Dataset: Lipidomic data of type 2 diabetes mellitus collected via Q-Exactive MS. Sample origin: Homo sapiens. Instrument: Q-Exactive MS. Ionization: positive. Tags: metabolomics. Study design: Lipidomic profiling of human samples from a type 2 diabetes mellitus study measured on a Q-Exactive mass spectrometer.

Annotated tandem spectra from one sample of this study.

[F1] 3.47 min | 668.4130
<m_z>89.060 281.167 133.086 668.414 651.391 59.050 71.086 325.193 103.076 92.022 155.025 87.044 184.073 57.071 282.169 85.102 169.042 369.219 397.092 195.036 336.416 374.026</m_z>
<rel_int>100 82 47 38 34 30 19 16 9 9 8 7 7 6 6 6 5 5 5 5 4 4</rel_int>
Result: Best formula C33H59ClO10 as [M+NH4]+; not identified further.
Peak formulas, by exact mass: 668.414 C33H63ClNO10+ (precursor); 325.193 C19H30ClO2+; 281.167 C17H26ClO+; 184.073 C6H15ClNO3+; 169.042 C9H10ClO+; 155.025 C8H8ClO+; 133.086 C6H13O3+; 103.076 C5H11O2+; 89.060 C4H9O2+; 87.044 C4H7O2+; 85.102 C6H13+; 71.086 C5H11+; 59.050 C3H7O+; 57.071 C4H9+

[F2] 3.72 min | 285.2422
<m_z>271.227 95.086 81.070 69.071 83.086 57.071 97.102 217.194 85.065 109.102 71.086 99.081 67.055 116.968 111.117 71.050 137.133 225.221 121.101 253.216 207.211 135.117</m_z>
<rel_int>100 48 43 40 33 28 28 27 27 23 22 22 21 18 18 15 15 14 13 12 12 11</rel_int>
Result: Likely formula C17H32O3 ([M+H]+, ion C17H33O3+).
Peak formulas, by exact mass: 271.227 C16H31O3+; 253.216 C16H29O2+; 207.211 C15H27+; 137.133 C10H17+; 135.117 C10H15+; 121.101 C9H13+; 111.117 C8H15+; 109.102 C8H13+; 99.081 C6H11O+; 97.102 C7H13+; 95.086 C7H11+; 85.065 C5H9O+; 83.086 C6H11+; 81.070 C6H9+; 71.086 C5H11+; 71.050 C4H7O+; 69.071 C5H9+; 67.055 C5H7+; 57.071 C4H9+
Chance of each structure for C17H32O3 [M+H]+: 0.10 methyl 12-oxohexadecanoate, CCCCC(=O)CCCCCCCCCCC(=O)OC; 0.03 methyl 11-oxohexadecanoate, CCCCCC(=O)CCCCCCCCCC(=O)OC; 0.87 something else

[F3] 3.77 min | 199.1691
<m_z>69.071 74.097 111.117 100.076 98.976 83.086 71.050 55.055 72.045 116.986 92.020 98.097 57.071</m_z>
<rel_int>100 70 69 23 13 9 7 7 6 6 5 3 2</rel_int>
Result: Likely formula C12H22O2 ([M+H]+, ion C12H23O2+).
Peak formulas, by exact mass: 111.117 C8H15+; 83.086 C6H11+; 71.050 C4H7O+; 69.071 C5H9+; 55.055 C4H7+

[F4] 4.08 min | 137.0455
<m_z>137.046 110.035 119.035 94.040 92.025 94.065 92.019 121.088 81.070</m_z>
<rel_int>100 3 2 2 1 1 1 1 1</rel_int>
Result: Likely formula C5H4N4O ([M+H]+, ion C5H5N4O+).
Peak formulas, by exact mass: 137.046 C5H5N4O+ (precursor); 119.035 C5H3N4+; 110.035 C4H4N3O+; 94.040 C4H4N3+; 92.025 C4H2N3+
Chance of each structure for C5H4N4O [M+H]+: 0.30 Hypoxanthine, Oc1ncnc2nc[nH]c12; 0.06 Allopurinol, Oc1ncnc2n[nH]cc12; 0.64 something else

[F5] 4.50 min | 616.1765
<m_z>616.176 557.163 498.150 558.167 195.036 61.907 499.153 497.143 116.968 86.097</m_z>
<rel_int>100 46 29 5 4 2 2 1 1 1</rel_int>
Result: Unknown.
